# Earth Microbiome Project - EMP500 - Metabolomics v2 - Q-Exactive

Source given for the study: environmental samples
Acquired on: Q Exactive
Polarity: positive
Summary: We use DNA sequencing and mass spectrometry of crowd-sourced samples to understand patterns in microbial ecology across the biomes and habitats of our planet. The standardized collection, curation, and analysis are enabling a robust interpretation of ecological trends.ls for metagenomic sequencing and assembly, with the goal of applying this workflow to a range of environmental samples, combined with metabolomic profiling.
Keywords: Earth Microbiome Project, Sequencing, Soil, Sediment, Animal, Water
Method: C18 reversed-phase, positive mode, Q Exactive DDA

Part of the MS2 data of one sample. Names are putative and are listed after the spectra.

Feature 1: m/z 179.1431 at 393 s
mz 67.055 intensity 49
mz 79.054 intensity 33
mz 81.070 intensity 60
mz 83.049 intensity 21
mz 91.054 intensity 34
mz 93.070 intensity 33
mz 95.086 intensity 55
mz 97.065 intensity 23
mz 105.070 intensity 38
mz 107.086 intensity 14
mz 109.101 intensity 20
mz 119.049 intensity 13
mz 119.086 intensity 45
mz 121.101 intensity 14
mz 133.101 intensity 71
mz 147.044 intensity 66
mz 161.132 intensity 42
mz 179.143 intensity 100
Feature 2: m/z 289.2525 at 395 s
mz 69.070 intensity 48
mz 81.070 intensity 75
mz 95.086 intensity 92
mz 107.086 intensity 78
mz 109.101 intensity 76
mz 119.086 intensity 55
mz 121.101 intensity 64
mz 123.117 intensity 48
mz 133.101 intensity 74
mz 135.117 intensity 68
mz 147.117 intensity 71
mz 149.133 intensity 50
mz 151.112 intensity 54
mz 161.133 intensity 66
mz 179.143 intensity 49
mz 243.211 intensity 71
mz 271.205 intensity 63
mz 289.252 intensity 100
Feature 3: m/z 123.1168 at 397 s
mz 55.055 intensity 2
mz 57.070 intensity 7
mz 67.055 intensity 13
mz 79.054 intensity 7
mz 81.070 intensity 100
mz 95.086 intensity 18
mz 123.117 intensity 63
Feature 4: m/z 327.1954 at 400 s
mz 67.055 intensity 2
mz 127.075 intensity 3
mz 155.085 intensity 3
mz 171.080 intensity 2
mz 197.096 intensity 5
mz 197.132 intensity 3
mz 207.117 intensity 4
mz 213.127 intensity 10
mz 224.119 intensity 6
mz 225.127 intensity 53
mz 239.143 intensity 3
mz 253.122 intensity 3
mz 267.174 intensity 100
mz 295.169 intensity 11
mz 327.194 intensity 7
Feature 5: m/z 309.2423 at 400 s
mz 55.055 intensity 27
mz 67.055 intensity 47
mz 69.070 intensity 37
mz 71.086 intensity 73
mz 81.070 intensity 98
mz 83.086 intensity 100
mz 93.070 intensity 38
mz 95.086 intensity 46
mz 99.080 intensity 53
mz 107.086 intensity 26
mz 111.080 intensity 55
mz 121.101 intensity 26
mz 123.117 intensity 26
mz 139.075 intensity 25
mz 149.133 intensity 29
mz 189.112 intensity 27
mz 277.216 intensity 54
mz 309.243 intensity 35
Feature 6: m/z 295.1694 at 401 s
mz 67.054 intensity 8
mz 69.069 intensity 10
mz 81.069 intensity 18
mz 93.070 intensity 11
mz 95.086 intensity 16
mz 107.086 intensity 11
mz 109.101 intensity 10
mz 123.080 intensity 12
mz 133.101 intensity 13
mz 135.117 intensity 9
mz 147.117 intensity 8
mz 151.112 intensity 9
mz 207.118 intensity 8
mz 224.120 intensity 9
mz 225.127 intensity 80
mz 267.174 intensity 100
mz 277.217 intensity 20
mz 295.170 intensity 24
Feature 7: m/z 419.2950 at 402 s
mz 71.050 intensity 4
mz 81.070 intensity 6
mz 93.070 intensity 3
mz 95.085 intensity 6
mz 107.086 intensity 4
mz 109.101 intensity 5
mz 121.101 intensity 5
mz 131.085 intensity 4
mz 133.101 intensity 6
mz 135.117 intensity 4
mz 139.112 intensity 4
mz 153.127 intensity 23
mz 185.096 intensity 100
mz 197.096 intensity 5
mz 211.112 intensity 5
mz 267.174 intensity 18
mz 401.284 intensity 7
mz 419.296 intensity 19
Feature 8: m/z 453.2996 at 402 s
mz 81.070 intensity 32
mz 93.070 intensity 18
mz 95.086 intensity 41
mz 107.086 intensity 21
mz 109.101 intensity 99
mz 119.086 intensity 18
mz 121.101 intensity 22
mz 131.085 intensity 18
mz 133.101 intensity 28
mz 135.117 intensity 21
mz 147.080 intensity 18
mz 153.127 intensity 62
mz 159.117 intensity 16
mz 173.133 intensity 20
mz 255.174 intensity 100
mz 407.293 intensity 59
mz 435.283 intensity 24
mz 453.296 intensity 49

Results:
1 (179.1431): The ion is C12H19O+.
Fragment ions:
  m/z 67.055 C5H7+
  m/z 79.054 C6H7+
  m/z 81.070 C6H9+ loss of C6H10O
  m/z 83.049 C5H7O+ loss of C7H12
  m/z 91.054 C7H7+ loss of C5H12O
  m/z 93.070 C7H9+ loss of C5H10O
  m/z 95.086 C7H11+ loss of C5H8O
  m/z 97.065 C6H9O+ loss of C6H10
  m/z 105.070 C8H9+ loss of C4H10O
  m/z 107.086 C8H11+ loss of C4H8O
  m/z 109.101 C8H13+ loss of C4H6O
  m/z 119.086 C9H11+ loss of C3H8O
  m/z 161.132 C12H17+ loss of H2O
  m/z 179.143 C12H19O+ precursor
2 (289.2525): The ion is C20H33O+.
Fragment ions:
  m/z 69.070 C5H9+
  m/z 81.070 C6H9+
  m/z 95.086 C7H11+
  m/z 107.086 C8H11+
  m/z 109.101 C8H13+
  m/z 119.086 C9H11+
  m/z 123.117 C9H15+
  m/z 149.133 C11H17+
  m/z 151.112 C10H15O+
  m/z 161.133 C12H17+
  m/z 179.143 C12H19O+
  m/z 243.211 C18H27+ loss of C2H6O
  m/z 289.252 C20H33O+ precursor
3 (123.1168): The ion is C9H15+.
Fragment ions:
  m/z 57.070 C4H9+ loss of C5H6
  m/z 67.055 C5H7+ loss of C4H8
  m/z 79.054 C6H7+ loss of C3H8
  m/z 81.070 C6H9+ loss of C3H6
  m/z 95.086 C7H11+ loss of C2H4
  m/z 123.117 C9H15+ precursor
4 (327.1954): The ion is C21H27O3+. Class: Prenol lipids.
Fragment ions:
  m/z 197.096 C14H13O+
  m/z 213.127 C15H17O+
  m/z 225.127 C16H17O+
  m/z 267.174 C19H23O+ loss of C2H4O2
  m/z 295.169 C20H23O2+ loss of CH4O
  m/z 327.194 C21H27O3+ precursor
5 (309.2423): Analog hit: FA 18:1;O methyl ester | [M+H-H2O]+ | delta +13.9793 | +O -H2. Ion formula C19H33O3+. Suggests CH2 oxidized to a carbonyl. Treat the relationship as a lead only.
Fragment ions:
  m/z 55.055 C4H7+
  m/z 67.055 C5H7+
  m/z 69.070 C5H9+
  m/z 71.086 C5H11+
  m/z 81.070 C6H9+
  m/z 83.086 C6H11+
  m/z 93.070 C7H9+
  m/z 95.086 C7H11+
  m/z 99.080 C6H11O+
  m/z 107.086 C8H11+
  m/z 111.080 C7H11O+
  m/z 123.117 C9H15+
  m/z 139.075 C8H11O2+
  m/z 149.133 C11H17+
  m/z 277.216 C18H29O2+ loss of CH4O
  m/z 309.243 C19H33O3+ precursor
6 (295.1694): The ion is C20H23O2+.
Fragment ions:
  m/z 67.054 C5H7+
  m/z 69.069 C5H9+
  m/z 81.069 C6H9+
  m/z 93.070 C7H9+
  m/z 95.086 C7H11+
  m/z 107.086 C8H11+
  m/z 109.101 C8H13+
  m/z 123.080 C8H11O+
  m/z 151.112 C10H15O+
  m/z 207.118 C16H15+ loss of C4H8O2
  m/z 225.127 C16H17O+ loss of C4H6O
  m/z 267.174 C19H23O+ loss of CO
  m/z 295.170 C20H23O2+ precursor
7 (419.2950): Level 4: C29H39O2+.
Fragment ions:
  m/z 81.070 C6H9+
  m/z 95.085 C7H11+
  m/z 107.086 C8H11+
  m/z 109.101 C8H13+
  m/z 153.127 C10H17O+
  m/z 185.096 C13H13O+
  m/z 197.096 C14H13O+
  m/z 211.112 C15H15O+
  m/z 267.174 C19H23O+
  m/z 401.284 C29H37O+ loss of H2O
  m/z 419.296 C29H39O2+ precursor
8 (453.2996): The ion is C29H41O4+.
Fragment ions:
  m/z 81.070 C6H9+
  m/z 93.070 C7H9+
  m/z 95.086 C7H11+
  m/z 107.086 C8H11+
  m/z 109.101 C8H13+
  m/z 119.086 C9H11+
  m/z 147.080 C10H11O+
  m/z 153.127 C10H17O+
  m/z 255.174 C18H23O+
  m/z 453.296 C29H41O4+ precursor
